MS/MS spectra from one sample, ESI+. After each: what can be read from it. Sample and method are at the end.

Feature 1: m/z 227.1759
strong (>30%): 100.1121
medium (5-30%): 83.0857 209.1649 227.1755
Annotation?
The ion is C12H23N2O2+. (p = 1.00). Retention time: 48 s.
Fragment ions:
83.0857 C6H11+
100.1121 C6H14N+
209.1649 C12H21N2O+ (loss of H2O)
227.1755 C12H23N2O2+ (precursor)

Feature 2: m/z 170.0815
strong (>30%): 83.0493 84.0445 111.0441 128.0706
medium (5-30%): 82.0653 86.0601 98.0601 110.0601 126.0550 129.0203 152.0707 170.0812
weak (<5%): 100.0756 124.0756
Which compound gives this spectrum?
The ion is C8H12NO3+. (p = 1.00). Retention time: 49 s.
Fragment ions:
82.0653 C5H8N+ (loss of C3H4O3)
83.0493 C5H7O+ (loss of C3H5NO2)
84.0445 C4H6NO+ (loss of C4H6O2)
86.0601 C4H8NO+ (loss of C4H4O2)
98.0601 C5H8NO+ (loss of C3H4O2)
100.0756 C5H10NO+ (loss of C3H2O2)
110.0601 C6H8NO+ (loss of C2H4O2)
111.0441 C6H7O2+ (loss of C2H5NO)
124.0756 C7H10NO+ (loss of CH2O2)
126.0550 C6H8NO2+ (loss of C2H4O)
128.0706 C6H10NO2+ (loss of C2H2O)
152.0707 C8H10NO2+ (loss of H2O)
170.0812 C8H12NO3+ (precursor)

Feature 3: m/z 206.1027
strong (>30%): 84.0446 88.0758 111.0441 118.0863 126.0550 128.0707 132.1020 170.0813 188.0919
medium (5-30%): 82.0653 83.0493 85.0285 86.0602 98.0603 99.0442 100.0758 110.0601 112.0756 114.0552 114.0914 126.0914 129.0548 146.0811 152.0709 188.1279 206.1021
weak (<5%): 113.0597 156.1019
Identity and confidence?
C8H16NO5+; most likely C8H15NO5 as [M+H]+. No structure assigned. (p = 0.94). Retention time: 50 s.
Fragment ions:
82.0653 C5H8N+
83.0493 C5H7O+
84.0446 C4H6NO+
85.0285 C4H5O2+
86.0602 C4H8NO+
88.0758 C4H10NO+
98.0603 C5H8NO+
99.0442 C5H7O2+
100.0758 C5H10NO+
110.0601 C6H8NO+ (loss of C2H8O4)
111.0441 C6H7O2+ (loss of C2H9NO3)
112.0756 C6H10NO+ (loss of C2H6O4)
113.0597 C6H9O2+ (loss of C2H7NO3)
114.0552 C5H8NO2+ (loss of C3H8O3)
114.0914 C6H12NO+ (loss of C2H4O4)
118.0863 C5H12NO2+ (loss of C3H4O3)
126.0550 C6H8NO2+ (loss of C2H8O3)
126.0914 C7H12NO+ (loss of CH4O4)
128.0707 C6H10NO2+ (loss of C2H6O3)
129.0548 C6H9O3+ (loss of C2H7NO2)
132.1020 C6H14NO2+ (loss of C2H2O3)
146.0811 C6H12NO3+ (loss of C2H4O2)
152.0709 C8H10NO2+ (loss of 3 H2O)
170.0813 C8H12NO3+ (loss of 2 H2O)
188.0919 C8H14NO4+ (loss of H2O)
206.1021 C8H16NO5+ (precursor)

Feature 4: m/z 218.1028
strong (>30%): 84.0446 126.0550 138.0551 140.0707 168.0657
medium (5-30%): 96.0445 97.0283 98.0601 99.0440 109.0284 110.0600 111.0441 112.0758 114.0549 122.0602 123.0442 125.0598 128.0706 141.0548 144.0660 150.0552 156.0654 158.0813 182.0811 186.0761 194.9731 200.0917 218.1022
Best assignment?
The ion is C9H16NO5+. (p = 1.00). Retention time: 51 s.
Fragment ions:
84.0446 C4H6NO+
96.0445 C5H6NO+
97.0283 C5H5O2+
98.0601 C5H8NO+
99.0440 C5H7O2+
109.0284 C6H5O2+
110.0600 C6H8NO+
111.0441 C6H7O2+
112.0758 C6H10NO+
114.0549 C5H8NO2+
122.0602 C7H8NO+ (loss of C2H8O4)
123.0442 C7H7O2+ (loss of C2H9NO3)
125.0598 C7H9O2+ (loss of C2H7NO3)
126.0550 C6H8NO2+ (loss of C3H8O3)
128.0706 C6H10NO2+ (loss of C3H6O3)
138.0551 C7H8NO2+ (loss of C2H8O3)
140.0707 C7H10NO2+ (loss of C2H6O3)
141.0548 C7H9O3+ (loss of C2H7NO2)
144.0660 C6H10NO3+ (loss of C3H6O2)
150.0552 C8H8NO2+ (loss of CH8O3)
156.0654 C7H10NO3+ (loss of C2H6O2)
158.0813 C7H12NO3+ (loss of C2H4O2)
168.0657 C8H10NO3+ (loss of CH6O2)
182.0811 C9H12NO3+ (loss of 2 H2O)
186.0761 C8H12NO4+ (loss of CH4O)
200.0917 C9H14NO4+ (loss of H2O)
218.1022 C9H16NO5+ (precursor)

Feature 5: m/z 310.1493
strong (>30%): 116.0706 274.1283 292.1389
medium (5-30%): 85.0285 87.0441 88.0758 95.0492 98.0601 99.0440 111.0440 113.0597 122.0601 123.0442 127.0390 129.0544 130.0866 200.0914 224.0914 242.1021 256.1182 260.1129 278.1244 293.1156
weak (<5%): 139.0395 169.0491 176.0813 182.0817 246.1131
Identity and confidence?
C12H24NO8+; most likely C12H23NO8 as [M+H]+. No structure assigned. (p = 0.94). Retention time: 54 s.
Fragment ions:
85.0285 C4H5O2+
87.0441 C4H7O2+
88.0758 C4H10NO+
95.0492 C6H7O+
98.0601 C5H8NO+
99.0440 C5H7O2+
111.0440 C6H7O2+
113.0597 C6H9O2+
116.0706 C5H10NO2+
122.0601 C7H8NO+
123.0442 C7H7O2+
127.0390 C6H7O3+
129.0544 C6H9O3+
130.0866 C6H12NO2+
139.0395 C7H7O3+
169.0491 C8H9O4+
182.0817 C9H12NO3+
200.0914 C9H14NO4+
224.0914 C11H14NO4+ (loss of CH10O4)
242.1021 C11H16NO5+ (loss of CH8O3)
256.1182 C12H18NO5+ (loss of 3 H2O)
260.1129 C11H18NO6+ (loss of CH6O2)
274.1283 C12H20NO6+ (loss of 2 H2O)
278.1244 C11H20NO7+ (loss of CH4O)
292.1389 C12H22NO7+ (loss of H2O)

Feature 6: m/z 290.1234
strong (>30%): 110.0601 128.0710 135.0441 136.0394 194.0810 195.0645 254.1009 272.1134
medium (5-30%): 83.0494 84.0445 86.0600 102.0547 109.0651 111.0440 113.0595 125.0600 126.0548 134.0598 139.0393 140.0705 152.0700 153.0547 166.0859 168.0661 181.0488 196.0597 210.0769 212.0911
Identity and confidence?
The ion is C12H20NO7+. (p = 1.00). Retention time: 55 s.
Fragment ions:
83.0494 C5H7O+
84.0445 C4H6NO+
86.0600 C4H8NO+
102.0547 C4H8NO2+
109.0651 C7H9O+
110.0601 C6H8NO+
111.0440 C6H7O2+
113.0595 C6H9O2+
125.0600 C7H9O2+
126.0548 C6H8NO2+
128.0710 C6H10NO2+
134.0598 C8H8NO+
135.0441 C8H7O2+
136.0394 C7H6NO2+
139.0393 C7H7O3+
140.0705 C7H10NO2+
152.0700 C8H10NO2+
153.0547 C8H9O3+
166.0859 C9H12NO2+
168.0661 C8H10NO3+
181.0488 C9H9O4+
194.0810 C10H12NO3+ (loss of C2H8O4)
195.0645 C10H11O4+ (loss of C2H9NO3)
196.0597 C9H10NO4+ (loss of C3H10O3)
210.0769 C10H12NO4+ (loss of C2H8O3)
212.0911 C10H14NO4+ (loss of C2H6O3)
272.1134 C12H18NO6+ (loss of H2O)

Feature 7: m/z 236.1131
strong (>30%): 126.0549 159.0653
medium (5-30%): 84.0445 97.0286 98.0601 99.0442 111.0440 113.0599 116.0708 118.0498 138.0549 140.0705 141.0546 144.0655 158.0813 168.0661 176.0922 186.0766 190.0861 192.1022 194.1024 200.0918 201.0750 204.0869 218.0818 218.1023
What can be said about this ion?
C9H18NO6+; most likely C9H17NO6 as [M+H]+. No structure assigned. (p = 0.88). Retention time: 56 s.
Fragment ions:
84.0445 C4H6NO+
97.0286 C5H5O2+
98.0601 C5H8NO+
99.0442 C5H7O2+
111.0440 C6H7O2+
113.0599 C6H9O2+
116.0708 C5H10NO2+
118.0498 C4H8NO3+
126.0549 C6H8NO2+
138.0549 C7H8NO2+ (loss of C2H10O4)
140.0705 C7H10NO2+ (loss of C2H8O4)
141.0546 C7H9O3+ (loss of C2H9NO3)
144.0655 C6H10NO3+ (loss of C3H8O3)
158.0813 C7H12NO3+ (loss of C2H6O3)
159.0653 C7H11O4+ (loss of C2H7NO2)
168.0661 C8H10NO3+ (loss of CH8O3)
176.0922 C7H14NO4+ (loss of C2H4O2)
186.0766 C8H12NO4+ (loss of CH6O2)
194.1024 C7H16NO5+ (loss of C2H2O)
200.0918 C9H14NO4+ (loss of 2 H2O)
201.0750 C9H13O5+ (loss of H2O + NH3)
204.0869 C8H14NO5+ (loss of CH4O)
218.1023 C9H16NO5+ (loss of H2O)

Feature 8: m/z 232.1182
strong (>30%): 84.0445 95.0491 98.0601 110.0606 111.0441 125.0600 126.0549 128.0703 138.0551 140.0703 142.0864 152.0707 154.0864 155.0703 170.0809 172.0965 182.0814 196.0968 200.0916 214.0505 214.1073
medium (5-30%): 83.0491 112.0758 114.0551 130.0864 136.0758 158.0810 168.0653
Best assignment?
The ion is C10H18NO5+. (p = 1.00). Retention time: 57 s.
Fragment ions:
83.0491 C5H7O+
84.0445 C4H6NO+
95.0491 C6H7O+
98.0601 C5H8NO+
110.0606 C6H8NO+
111.0441 C6H7O2+
112.0758 C6H10NO+
114.0551 C5H8NO2+
125.0600 C7H9O2+
126.0549 C6H8NO2+
128.0703 C6H10NO2+
130.0864 C6H12NO2+
136.0758 C8H10NO+ (loss of C2H8O4)
138.0551 C7H8NO2+ (loss of C3H10O3)
140.0703 C7H10NO2+ (loss of C3H8O3)
142.0864 C7H12NO2+ (loss of C3H6O3)
152.0707 C8H10NO2+ (loss of C2H8O3)
154.0864 C8H12NO2+ (loss of C2H6O3)
155.0703 C8H11O3+ (loss of C2H7NO2)
158.0810 C7H12NO3+ (loss of C3H6O2)
168.0653 C8H10NO3+ (loss of C2H8O2)
170.0809 C8H12NO3+ (loss of C2H6O2)
172.0965 C8H14NO3+ (loss of C2H4O2)
182.0814 C9H12NO3+ (loss of CH6O2)
196.0968 C10H14NO3+ (loss of 2 H2O)
200.0916 C9H14NO4+ (loss of CH4O)
214.1073 C10H16NO4+ (loss of H2O)

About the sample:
Source given for the study: environmental samples
Acquired on: Q Exactive
Study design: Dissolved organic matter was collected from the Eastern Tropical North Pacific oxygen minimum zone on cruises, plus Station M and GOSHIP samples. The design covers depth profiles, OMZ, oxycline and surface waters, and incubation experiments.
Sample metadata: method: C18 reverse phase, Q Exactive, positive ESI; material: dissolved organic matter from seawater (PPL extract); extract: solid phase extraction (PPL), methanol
Project: Lab ETNP 2017 and 2018
Tags: DOM, marine metabolomes
